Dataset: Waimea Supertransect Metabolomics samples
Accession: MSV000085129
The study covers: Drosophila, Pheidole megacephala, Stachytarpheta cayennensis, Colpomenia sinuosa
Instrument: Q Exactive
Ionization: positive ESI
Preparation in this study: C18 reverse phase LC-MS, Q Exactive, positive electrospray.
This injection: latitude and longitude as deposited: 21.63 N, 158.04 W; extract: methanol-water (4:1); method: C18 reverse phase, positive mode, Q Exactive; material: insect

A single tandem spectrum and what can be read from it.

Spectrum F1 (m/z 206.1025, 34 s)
strong (>30%): 98.0606 [C5H8NO+ (loss of C3H8O4)] 144.0657 [C6H10NO3+ (loss of C2H6O2)]
medium (5-30%): 86.0607 [C4H8NO+ (loss of C4H8O4)] 97.0287 [C5H5O2+ (loss of C3H11NO3)] 128.0710 [C6H10NO2+ (loss of C2H6O3)] 158.0814 [C7H12NO3+ (loss of CH4O2)] 188.0921 [C8H14NO4+ (loss of H2O)] 206.1020 [C8H16NO5+ (precursor)]
weak (<5%): 102.0554 115.9795 126.0550 131.9752 142.0867 170.0813 [C8H12NO3+ (loss of 2 H2O)] 175.9645

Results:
F1 (206.1025): The ion is C8H16NO5+.
